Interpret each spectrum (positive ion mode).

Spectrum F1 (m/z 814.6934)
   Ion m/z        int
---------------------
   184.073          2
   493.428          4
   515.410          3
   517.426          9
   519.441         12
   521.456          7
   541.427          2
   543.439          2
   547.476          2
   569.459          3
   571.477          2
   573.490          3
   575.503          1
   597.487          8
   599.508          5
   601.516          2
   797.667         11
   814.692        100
The ion is C51H92NO6+. Class: Glycerolipids. Confidence 0.97. RT = 9.5 min.
Assigned peaks: 184.073: C9H12O4+•; 515.410: C33H55O4+; 517.426: C33H57O4+; 519.441: C33H59O4+; 521.456: C33H61O4+; 541.427: C35H57O4+; 543.439: C35H59O4+; 547.476: C35H63O4+; 569.459: C37H61O4+; 573.490: C37H65O4+; 575.503: C37H67O4+; 597.487: C39H65O4+; 601.516: C39H69O4+; 797.667: C51H89O6+; 814.692: C51H92NO6+ precursor

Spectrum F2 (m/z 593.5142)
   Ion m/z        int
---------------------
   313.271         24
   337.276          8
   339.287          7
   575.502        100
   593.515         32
Ion C37H69O5+, likely [M+H]+ of C37H68O5; structure open. Confidence 0.99. RT = 7.7 min.
Assigned peaks: 337.276: C21H37O3+; 339.287: C21H39O3+; 575.502: C37H67O4+; 593.515: C37H69O5+ precursor

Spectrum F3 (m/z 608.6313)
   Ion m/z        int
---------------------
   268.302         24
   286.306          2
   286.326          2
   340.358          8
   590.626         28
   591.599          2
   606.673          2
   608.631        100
Ion C40H82NO2+, likely [M+H]+ of C40H81NO2; structure open. Confidence 1.00. RT = 8.9 min.
Possible structures for C40H81NO2 [M+H]+ (probability): 30% N-[(2S,3R)-3-hydroxyoctadecan-2-yl]docosanamide, CCCCCCCCCCCCCCCCCCCCCC(=O)NC(C)C(O)CCCCCCCCCCCCCCC; 5% CCCCCCCCCCCCCCCCCCCCCC(=O)NC(CO)CCCCCCCCCCCCCCCC (in silico); 65% none of these
Assigned peaks: 268.302: C18H38N+; 340.358: C22H46NO+; 590.626: C40H80NO+; 608.631: C40H82NO2+ precursor

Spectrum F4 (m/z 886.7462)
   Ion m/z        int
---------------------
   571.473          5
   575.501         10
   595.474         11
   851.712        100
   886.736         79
Best ion formula, uncertain: C55H100NO7+. RT = 8.9 min.
Assigned peaks: 571.473: C37H63O4+; 575.501: C37H67O4+; 851.712: C55H95O6+

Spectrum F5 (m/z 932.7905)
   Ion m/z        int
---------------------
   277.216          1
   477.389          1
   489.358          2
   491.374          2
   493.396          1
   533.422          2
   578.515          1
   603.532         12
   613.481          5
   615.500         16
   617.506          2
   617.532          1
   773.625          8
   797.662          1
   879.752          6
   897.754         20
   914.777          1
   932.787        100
The ion is C57H106NO8+. Class: Glycerolipids. Confidence 1.00. RT = 8.9 min.
Assigned peaks: 277.216: C18H29O2+; 489.358: C30H49O5+; 491.374: C30H51O5+; 533.422: C33H57O5+; 578.515: C36H68NO4+; 603.532: C39H71O4+; 615.500: C39H67O5+; 617.532: C36H73O7+; 773.625: C48H85O7+; 879.752: C53H101NO8+•; 897.754: C57H101O7+; 914.777: C57H104NO7+; 932.787: C57H106NO8+ precursor

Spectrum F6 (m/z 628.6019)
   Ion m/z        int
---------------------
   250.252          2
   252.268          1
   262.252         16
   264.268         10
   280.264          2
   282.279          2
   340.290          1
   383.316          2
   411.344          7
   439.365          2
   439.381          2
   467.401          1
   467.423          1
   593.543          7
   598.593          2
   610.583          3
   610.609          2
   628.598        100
The ion is C42H78NO2+. Confidence 0.99. RT = 8.1 min.
Assigned peaks: 250.252: C17H32N+; 252.268: C17H34N+; 262.252: C18H32N+; 264.268: C18H34N+; 280.264: C18H34NO+; 282.279: C18H36NO+; 598.593: C41H76NO+; 628.598: C42H78NO2+ precursor

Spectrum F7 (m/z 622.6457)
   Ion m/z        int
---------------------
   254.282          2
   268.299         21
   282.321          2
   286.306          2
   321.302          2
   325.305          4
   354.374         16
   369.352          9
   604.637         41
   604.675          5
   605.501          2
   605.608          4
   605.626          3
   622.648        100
Ion C41H84NO2+, likely [M+H]+ of C41H83NO2; structure open. Confidence 0.94. RT = 9.1 min.
Possible structures for C41H83NO2 [M+H]+ (probability): 19% CCCCCCCCCCCCCCCCCCCCCCC(=O)NC(C)C(O)CCCCCCCCCCCCCCC (in silico); 81% none of these
Assigned peaks: 268.299: C18H38N+; 354.374: C23H48NO+; 604.637: C41H82NO+; 605.626: C41H81O2+; 622.648: C41H84NO2+ precursor

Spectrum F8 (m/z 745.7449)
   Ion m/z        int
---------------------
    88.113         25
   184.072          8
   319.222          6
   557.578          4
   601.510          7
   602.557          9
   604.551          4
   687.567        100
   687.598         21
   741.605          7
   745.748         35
No confident match or formula. RT = 9.3 min

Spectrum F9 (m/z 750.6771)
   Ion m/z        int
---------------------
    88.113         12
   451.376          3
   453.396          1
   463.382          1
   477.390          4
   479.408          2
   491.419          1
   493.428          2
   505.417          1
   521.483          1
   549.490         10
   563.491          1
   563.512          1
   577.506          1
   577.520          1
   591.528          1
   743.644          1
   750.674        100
Unassigned. RT = 9.5 min

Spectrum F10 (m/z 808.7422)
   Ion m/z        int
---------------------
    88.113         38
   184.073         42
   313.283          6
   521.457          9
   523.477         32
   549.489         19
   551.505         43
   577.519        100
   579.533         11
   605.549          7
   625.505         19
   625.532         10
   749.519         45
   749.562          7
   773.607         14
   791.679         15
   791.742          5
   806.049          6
Formula only (level 4): ion C50H98NO6+; adduct uncertain. RT = 9.6 min.
Assigned peaks: 88.113: C5H14N+; 184.073: C9H12O4+•; 521.457: C33H61O4+; 549.489: C35H65O4+; 551.505: C35H67O4+; 577.519: C37H69O4+; 579.533: C37H71O4+; 605.549: C39H73O4+

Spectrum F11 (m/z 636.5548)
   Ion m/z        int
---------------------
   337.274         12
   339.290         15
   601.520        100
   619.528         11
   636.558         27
Ion C39H74NO5+, likely [M+NH4]+ of C39H70O5; structure open. Confidence 0.99. RT = 7.8 min.
Assigned peaks: 337.274: C21H37O3+; 339.290: C21H39O3+; 601.520: C39H69O4+; 619.528: C39H71O5+; 636.558: C39H74NO5+ precursor

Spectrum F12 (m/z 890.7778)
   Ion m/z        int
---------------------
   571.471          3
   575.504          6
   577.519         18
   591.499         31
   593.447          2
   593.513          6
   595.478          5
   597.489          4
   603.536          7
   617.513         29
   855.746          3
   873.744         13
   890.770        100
Level 4: C55H104NO7+. RT = 9.5 min.
Assigned peaks: 575.504: C37H67O4+; 577.519: C37H69O4+; 591.499: C37H67O5+; 593.513: C37H69O5+; 595.478: C35H65NO6+•; 603.536: C39H71O4+; 617.513: C39H69O5+; 855.746: C55H99O6+; 890.770: C55H104NO7+ precursor

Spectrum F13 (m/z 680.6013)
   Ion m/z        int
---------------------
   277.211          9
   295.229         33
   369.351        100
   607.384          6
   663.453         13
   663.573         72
The ion is C45H78NO3+. Confidence 1.00. RT = 9.5 min.
Assigned peaks: 369.351: C27H45+; 663.573: C45H75O3+

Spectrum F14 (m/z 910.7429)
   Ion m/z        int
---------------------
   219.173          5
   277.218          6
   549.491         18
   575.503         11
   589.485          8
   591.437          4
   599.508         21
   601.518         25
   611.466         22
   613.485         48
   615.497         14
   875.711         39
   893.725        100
The ion is C57H100NO7+. Confidence 0.95. RT = 9.0 min.
Assigned peaks: 219.173: C15H23O+; 277.218: C18H29O2+; 575.503: C37H67O4+; 589.485: C37H65O5+; 601.518: C39H69O4+; 611.466: C39H63O5+; 613.485: C39H65O5+; 615.497: C39H67O5+; 875.711: C57H95O6+; 893.725: C57H97O7+

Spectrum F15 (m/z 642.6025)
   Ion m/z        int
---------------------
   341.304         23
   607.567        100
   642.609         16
Best ion formula, uncertain: C39H80NO5+. RT = 8.9 min.
Assigned peaks: 341.304: C21H41O3+; 607.567: C39H75O4+; 642.609: C39H80NO5+ precursor

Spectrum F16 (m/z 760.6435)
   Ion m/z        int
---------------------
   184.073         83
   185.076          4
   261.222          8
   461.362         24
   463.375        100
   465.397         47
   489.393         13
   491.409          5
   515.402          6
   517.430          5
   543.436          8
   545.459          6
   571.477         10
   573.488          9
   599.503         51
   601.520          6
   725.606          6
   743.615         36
triacylglycerol; TG 44:4; C47H82O6; [M+NH4]+. RT = 9.1 min.
Assigned peaks: 261.222: C18H29O+; 461.362: C29H49O4+; 463.375: C29H51O4+; 489.393: C31H53O4+; 491.409: C31H55O4+; 545.459: C35H61O4+; 573.488: C37H65O4+; 599.503: C39H67O4+; 601.520: C39H69O4+; 725.606: C47H81O5+; 743.615: C47H83O6+

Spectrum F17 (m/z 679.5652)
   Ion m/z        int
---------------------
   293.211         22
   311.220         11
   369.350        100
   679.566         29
The ion is C45H75O4+. Confidence 0.98. RT = 8.8 min.
Assigned peaks: 293.211: C18H29O3+; 311.220: C18H31O4+; 369.350: C27H45+; 679.566: C45H75O4+ precursor

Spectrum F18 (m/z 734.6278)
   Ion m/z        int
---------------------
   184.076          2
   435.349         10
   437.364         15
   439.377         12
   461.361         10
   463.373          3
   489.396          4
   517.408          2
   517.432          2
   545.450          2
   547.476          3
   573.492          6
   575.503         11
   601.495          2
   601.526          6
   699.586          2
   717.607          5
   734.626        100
The ion is C45H84NO6+. Class: Glycerolipids. Confidence 0.98. RT = 9.0 min.
Assigned peaks: 184.076: C12H10NO+; 435.349: C27H47O4+; 437.364: C27H49O4+; 439.377: C27H51O4+; 461.361: C29H49O4+; 489.396: C31H53O4+; 575.503: C37H67O4+; 717.607: C45H81O6+; 734.626: C45H84NO6+ precursor

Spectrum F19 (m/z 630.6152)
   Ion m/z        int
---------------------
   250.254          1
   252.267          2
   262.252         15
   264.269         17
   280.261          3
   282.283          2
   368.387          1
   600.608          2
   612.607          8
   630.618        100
The ion is C42H80NO2+. Class: Sphingolipids. Confidence 1.00. RT = 8.5 min.
Assigned peaks: 250.254: C17H32N+; 252.267: C17H34N+; 262.252: C18H32N+; 264.269: C18H34N+; 280.261: C18H34NO+; 368.387: C24H50NO+; 600.608: C41H78NO+; 612.607: C42H78NO+; 630.618: C42H80NO2+ precursor

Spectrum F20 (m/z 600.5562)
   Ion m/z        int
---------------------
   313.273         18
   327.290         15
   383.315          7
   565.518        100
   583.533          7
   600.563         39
Best ion formula, uncertain: C36H74NO5+. RT = 8.1 min.
Assigned peaks: 313.273: C19H37O3+; 327.290: C20H39O3+; 565.518: C36H69O4+; 583.533: C36H71O5+; 600.563: C36H74NO5+ precursor

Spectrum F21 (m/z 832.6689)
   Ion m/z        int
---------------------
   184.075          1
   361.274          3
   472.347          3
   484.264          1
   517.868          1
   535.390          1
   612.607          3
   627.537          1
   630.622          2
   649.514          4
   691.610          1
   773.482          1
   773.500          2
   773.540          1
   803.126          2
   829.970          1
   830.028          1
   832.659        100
No confident match or formula. RT = 7.9 min

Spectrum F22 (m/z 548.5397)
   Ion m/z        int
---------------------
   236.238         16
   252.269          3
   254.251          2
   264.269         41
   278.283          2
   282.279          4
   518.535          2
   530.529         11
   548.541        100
Lipid: Cer 36:1;O2 (C36H71NO3, [M+H-H2O]+). Only the total of carbons and double bonds is known. RT = 7.5 min.
Assigned peaks: 236.238: C16H30N+; 252.269: C17H34N+; 264.269: C18H34N+; 278.283: C19H36N+; 282.279: C18H36NO+; 530.529: C36H68NO+; 548.541: C36H70NO2+ precursor

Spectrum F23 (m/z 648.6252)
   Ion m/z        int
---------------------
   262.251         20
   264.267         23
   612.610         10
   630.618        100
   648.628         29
Ion C42H82NO3+, likely [M+H]+ of C42H81NO3; structure open. Confidence 0.99. RT = 8.5 min.
Assigned peaks: 262.251: C18H32N+; 264.267: C18H34N+; 612.610: C42H78NO+; 630.618: C42H80NO2+; 648.628: C42H82NO3+ precursor

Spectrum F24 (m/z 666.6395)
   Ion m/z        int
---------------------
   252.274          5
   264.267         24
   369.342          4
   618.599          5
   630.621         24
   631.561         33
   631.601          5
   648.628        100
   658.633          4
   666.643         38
Lipid Cer 42:1;O3 (C42H83NO4, [M+H]+); chains and positions are not fixed. Confidence 0.96. RT = 8.7 min.
Assigned peaks: 264.267: C18H34N+; 630.621: C42H80NO2+; 631.601: C42H79O3+; 648.628: C42H82NO3+; 666.643: C42H84NO4+ precursor

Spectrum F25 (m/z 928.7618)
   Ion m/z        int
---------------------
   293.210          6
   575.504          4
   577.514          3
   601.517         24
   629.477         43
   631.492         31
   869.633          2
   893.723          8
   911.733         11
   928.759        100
Ion C57H102NO8+, likely [M+NH4]+ of C57H98O8; structure open. Confidence 0.94. RT = 8.8 min.
Assigned peaks: 293.210: C18H29O3+; 575.504: C37H67O4+; 601.517: C39H69O4+; 629.477: C39H65O6+; 631.492: C39H67O6+; 893.723: C57H97O7+; 911.733: C57H99O8+; 928.759: C57H102NO8+ precursor

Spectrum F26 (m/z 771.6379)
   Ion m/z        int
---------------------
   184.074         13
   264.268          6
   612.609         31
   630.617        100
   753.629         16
The ion is C44H88N2O6P+. Confidence 0.97. RT = 7.8 min.
Assigned peaks: 184.074: C5H15NO4P+; 264.268: C18H34N+; 612.609: C42H78NO+; 630.617: C42H80NO2+; 753.629: C44H86N2O5P+

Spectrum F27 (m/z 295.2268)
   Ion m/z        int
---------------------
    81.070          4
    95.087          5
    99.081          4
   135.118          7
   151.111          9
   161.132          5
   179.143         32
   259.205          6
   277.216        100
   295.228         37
The ion is C18H31O3+. Confidence 1.00. RT = 9.5 min.
Assigned peaks: 81.070: C6H9+; 95.087: C7H11+; 99.081: C6H11O+; 135.118: C10H15+; 151.111: C10H15O+; 161.132: C12H17+; 179.143: C12H19O+; 259.205: C18H27O+; 277.216: C18H29O2+; 295.228: C18H31O3+ precursor

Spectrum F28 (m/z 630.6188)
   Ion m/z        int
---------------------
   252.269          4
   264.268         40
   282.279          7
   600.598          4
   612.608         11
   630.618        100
The ion is C42H80NO2+. Class: Sphingolipids. Confidence 1.00. RT = 7.6 min.
Assigned peaks: 252.269: C17H34N+; 264.268: C18H34N+; 282.279: C18H36NO+; 612.608: C42H78NO+; 630.618: C42H80NO2+ precursor

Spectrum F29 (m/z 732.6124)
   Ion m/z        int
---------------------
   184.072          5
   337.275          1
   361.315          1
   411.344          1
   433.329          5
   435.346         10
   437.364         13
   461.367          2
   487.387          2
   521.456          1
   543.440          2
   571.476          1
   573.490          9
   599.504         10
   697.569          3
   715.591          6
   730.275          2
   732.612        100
Precursor ion composition C45H82NO6+; no structure assigned. RT = 8.7 min.
Assigned peaks: 184.072: C9H12O4+•; 337.275: C21H37O3+; 411.344: C25H47O4+; 433.329: C27H45O4+; 435.346: C27H47O4+; 437.364: C27H49O4+; 521.456: C33H61O4+; 543.440: C35H59O4+; 571.476: C37H63O4+; 573.490: C37H65O4+; 599.504: C39H67O4+; 715.591: C45H79O6+; 732.612: C45H82NO6+ precursor

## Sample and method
Source given for the study: Homo sapiens
Project: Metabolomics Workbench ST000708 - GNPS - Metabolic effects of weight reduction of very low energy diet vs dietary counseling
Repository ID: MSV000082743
